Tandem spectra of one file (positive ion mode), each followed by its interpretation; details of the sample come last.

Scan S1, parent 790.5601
125.001 60 C2H6O4P+
184.074 999 C5H15NO4P+
185.078 41
790.561 257 C42H81NO10P+ (precursor)
What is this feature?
C42H81NO10P+; most likely C42H80NO10P as [M+H]+. No structure assigned. tR 10.9 min.

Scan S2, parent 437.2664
83.085 193 C6H11+
95.086 135 C7H11+
98.985 218 H4O4P+
123.119 134
135.115 150
155.011 799 C3H8O5P+
265.251 535
339.292 999 C21H39O3+ loss of H3PO4
340.290 145
419.255 459
Annotation?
C21H42O7P+; most likely C21H41O7P as [M+H]+. No structure assigned. tR 8.9 min.

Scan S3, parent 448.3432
85.029 304 C4H5O2+
85.065 35 C5H9O+
93.071 43 C7H9+
117.071 51
133.102 41 C10H13+
135.118 36 C10H15+
157.049 49 C7H9O4+
184.076 45 C12H10NO+
389.262 40
448.342 999
Best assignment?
The ion is C27H46NO4+. tR 8.0 min.

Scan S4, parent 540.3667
104.108 310 C5H14NO+
107.083 54
125.002 90
146.981 71
166.059 49
184.074 671 C5H15NO4P+
258.118 72
381.342 63
507.493 64
540.367 999 C26H55NO8P+ (precursor)
What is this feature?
The ion is C26H55NO8P+. tR 8.0 min.
Candidates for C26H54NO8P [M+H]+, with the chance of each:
- CCCCCCCCCCCCCCCCCC(=O)OCC(COP(=O)([O-])OCC[N+](C)(C)C)OO, p=0.14
- other, p=0.86

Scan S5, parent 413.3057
135.118 44 C10H15+
149.134 28 C11H17+
161.095 34
163.113 30 C11H15O+
175.113 31 C12H15O+
277.217 114 C18H29O2+ loss of C9H12O
278.222 31
367.299 40 C26H39O+ loss of CH2O2
395.298 46 C27H39O2+ loss of H2O
413.306 999 C27H41O3+ (precursor)
Which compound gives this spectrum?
The ion is C27H41O3+. tR 9.3 min.

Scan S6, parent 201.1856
81.070 82 C6H9+ loss of C6H16O2
83.048 99
83.085 182 C6H11+ loss of C6H14O2
85.100 85
89.060 227
101.061 117 C5H9O2+ loss of C7H16
103.076 433 C5H11O2+ loss of C7H14
109.102 119 C8H13+ loss of C4H12O2
117.089 118
201.186 999 C12H25O2+ (precursor)
What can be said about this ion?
The ion is C12H25O2+. tR 8.5 min.

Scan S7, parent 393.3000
231.212 253 C17H27+ loss of C7H14O4
297.260 248 C22H33+ loss of C2H8O4
315.271 377 C22H35O+ loss of C2H6O3
329.285 256 C23H37O+ loss of CH2O2 + H2O
333.277 434
347.294 400 C23H39O2+ loss of CH2O2
348.302 228 C23H40O2+•
357.280 999 C24H37O2+ loss of 2 H2O
375.290 581 C24H39O3+ loss of H2O
393.301 381 C24H41O4+ (precursor)
Annotation?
The ion is C24H41O4+. tR 9.7 min.

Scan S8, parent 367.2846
201.164 160 C15H21+ loss of C7H18O4
219.173 112
225.182 120
247.203 142
252.203 149
313.249 150
331.264 999 C22H35O2+ loss of 2 H2O
332.265 261
333.279 133
349.274 394 C22H37O3+ loss of H2O
Best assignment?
The ion is C22H39O4+. tR 9.2 min.

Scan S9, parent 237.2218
83.086 174 C6H11+ loss of C10H18O
95.086 120 C7H11+ loss of C9H18O
97.102 103 C7H13+ loss of C9H16O
107.086 93 C8H11+ loss of C8H18O
121.102 132 C9H13+ loss of C7H16O
123.118 103 C9H15+ loss of C7H14O
137.134 97 C10H17+ loss of C6H12O
149.133 146 C11H17+ loss of C5H12O
219.212 294 C16H27+ loss of H2O
237.222 999 C16H29O+ (precursor)
What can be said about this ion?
The ion is C16H29O+. tR 9.8 min.

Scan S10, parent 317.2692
95.088 567
97.102 702 C7H13+
109.100 482
111.118 573 C8H15+
141.130 357
245.222 409
253.252 488 C17H33O+ loss of CH2O2 + H2O
263.239 731 C18H31O+ loss of 3 H2O
281.244 687
299.260 999 C18H35O3+ loss of H2O
Annotation?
The ion is C18H37O4+. Likely class: Fatty Acyls. tR 10.8 min.

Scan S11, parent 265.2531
81.071 155 C6H9+ loss of C12H24O
83.089 100
93.073 56
95.086 141 C7H11+ loss of C11H22O
121.100 124
149.132 85 C11H17+ loss of C7H16O
163.149 70 C12H19+ loss of C6H14O
247.242 328 C18H31+ loss of H2O
248.247 107
265.255 999 C18H33O+ (precursor)
What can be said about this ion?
The ion is C18H33O+. tR 10.7 min.

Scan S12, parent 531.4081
83.087 56 C6H11+
85.101 132 C6H13+
97.101 101 C7H13+
105.001 999 C3H5O2S+
123.012 197 C3H7O3S+
169.194 63
273.189 135 C15H29O2S+
291.200 178 C15H31O3S+
345.211 261 C18H33O4S+ loss of C12H26O
531.408 646 C30H59O5S+ (precursor)
What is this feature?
[M+H]+ of C30H58O5S; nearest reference CCCCCCCCCCCCOC(=O)CCSCCC(=O)OCCCCCCC(O)CCCCC, or a close isomer. Branching and double-bond position are not determined by this spectrum. tR 13.0 min.

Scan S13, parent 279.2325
81.070 999 C6H9+ loss of C12H22O2
95.086 886 C7H11+ loss of C11H20O2
107.087 131 C8H11+ loss of C10H20O2
109.102 511 C8H13+ loss of C10H18O2
123.117 363 C9H15+ loss of C9H16O2
124.124 134
135.119 126
137.132 214 C10H17+ loss of C8H14O2
261.223 170 C18H29O+ loss of H2O
279.231 990 C18H31O2+ (precursor)
Best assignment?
The ion is C18H31O2+. tR 9.5 min.

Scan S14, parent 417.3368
95.086 246 C7H11+
119.086 155 C9H11+
120.090 155
149.097 136 C10H13O+
155.008 174
177.127 175 C12H17O+
245.228 238 C18H29+ loss of C9H16O3
263.238 230 C18H31O+ loss of C9H14O2
399.325 444 C27H43O2+ loss of H2O
417.337 999 C27H45O3+ (precursor)
What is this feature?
The ion is C27H45O3+. tR 8.2 min.

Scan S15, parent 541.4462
83.085 122 C6H11+
97.101 130 C7H13+
189.164 227 C14H21+
207.176 313 C14H23O+
225.185 123 C14H25O2+
263.240 208
281.249 616 C18H33O2+
282.253 134
299.260 999 C18H35O3+
300.263 214
Identity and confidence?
C32H61O6+; most likely C32H60O6 as [M+H]+. No structure assigned. tR 10.8 min.

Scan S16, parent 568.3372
86.097 99 C5H12N+
104.108 464 C5H14NO+
146.983 99 C2H5NaO4P+
166.062 58
184.074 999
509.265 577 C25H43NaO7P+ loss of C3H9N
510.270 186
511.280 46 C25H45NaO7P+ loss of C3H7N
565.329 47
568.340 730 C28H52NNaO7P+ (precursor)
Annotation?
The ion is C28H52NNaO7P+. tR 8.0 min.

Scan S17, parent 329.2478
93.069 121 C7H9+
119.087 154 C9H11+
123.120 182
131.086 208 C10H11+ loss of C12H22O2
133.101 179 C10H13+ loss of C12H20O2
135.118 204 C10H15+ loss of C12H18O2
145.102 173 C11H13+ loss of C11H20O2
161.131 155
201.161 160
329.251 999 C22H33O2+ (precursor)
What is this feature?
The ion is C22H33O2+. tR 10.0 min.

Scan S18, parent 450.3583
81.070 42 C6H9+
83.087 32
85.029 227 C4H5O2+
95.086 79 C7H11+
109.103 53
119.087 36
144.103 36 C7H14NO2+
337.280 47 C24H35N+•
430.338 27
450.359 999 C27H48NO4+ (precursor)
Identity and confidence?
The ion is C27H48NO4+. tR 8.3 min.

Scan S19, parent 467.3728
279.232 393 C18H31O2+ loss of C10H20O3
368.356 260
403.358 312 C27H47O2+ loss of CH2O2 + H2O
413.343 441 C28H45O2+ loss of 3 H2O
429.340 243
431.353 999 C28H47O3+ loss of 2 H2O
432.353 280
447.346 305
449.364 727 C28H49O4+ loss of H2O
450.362 264
Identity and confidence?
Tentative composition C28H51O5+. tR 9.8 min.

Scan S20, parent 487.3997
135.117 309 C10H15+
153.128 630 C10H17O+
171.138 999 C10H19O2+
263.047 246
263.236 322
281.248 381 C18H33O2+
299.261 500 C18H35O3+ loss of C10H20O3
319.108 257
375.174 366
431.234 200
What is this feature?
C28H55O6+; most likely C28H54O6 as [M+H]+. No structure assigned. tR 9.8 min.

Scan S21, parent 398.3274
85.029 366 C4H5O2+
86.034 16
144.103 33 C7H14NO2+
339.252 39 C20H35O4+ loss of C3H9N
398.328 999 C23H44NO4+ (precursor)
Which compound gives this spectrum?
C23H44NO4+; most likely C23H44NO4 as [M]+. No structure assigned. tR 7.7 min.

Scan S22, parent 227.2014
95.086 327 C7H11+ loss of C7H16O2
97.102 297 C7H13+ loss of C7H14O2
109.102 248 C8H13+ loss of C6H14O2
111.118 268 C8H15+ loss of C6H12O2
121.101 253 C9H13+ loss of C5H14O2
125.097 250 C8H13O+ loss of C6H14O
135.116 296
139.114 300
191.180 999 C14H23+ loss of 2 H2O
209.191 763 C14H25O+ loss of H2O
Annotation?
The ion is C14H27O2+. tR 8.8 min.

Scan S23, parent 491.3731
95.085 230 C7H11+
343.264 449 C23H35O2+ loss of C7H16O3
377.268 252 C23H37O4+ loss of C7H14O
437.345 210 C30H45O2+ loss of 3 H2O
455.352 517 C30H47O3+ loss of 2 H2O
456.356 243
473.363 999 C30H49O4+ loss of H2O
474.367 393
488.342 202
489.354 334
What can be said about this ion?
The ion is C30H51O5+. tR 9.0 min.

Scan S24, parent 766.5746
125.001 59 C2H6O4P+
184.074 999 C5H15NO4P+
185.076 76
758.567 52
766.574 210 C44H81NO7P+ (precursor)
Best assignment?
The ion is C44H81NO7P+. tR 12.1 min.

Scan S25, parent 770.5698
125.001 56 C2H6O4P+
184.074 999 C5H15NO4P+
185.077 51
754.539 102 C42H77NO8P+ loss of CH4
770.573 159 C43H81NO8P+ (precursor)
Best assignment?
The ion is C43H81NO8P+. tR 11.2 min.

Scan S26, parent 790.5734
125.000 67 C2H6O4P+
184.074 999 C5H15NO4P+
185.076 59
613.483 43
790.574 162 C46H81NO7P+ (precursor)
Identity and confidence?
ether phosphatidylcholine; PC O-38:7; C46H80NO7P; [M+H]+. Only the total of carbons and double bonds is known. tR 11.6 min.

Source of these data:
Organism: Homo sapiens
Mass spectrometer: maXis 4G
Preparation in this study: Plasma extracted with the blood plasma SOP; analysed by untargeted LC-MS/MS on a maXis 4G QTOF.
Clinical group: healthy
Material: blood plasma
Project: Nobel twin study blood plasma
Repository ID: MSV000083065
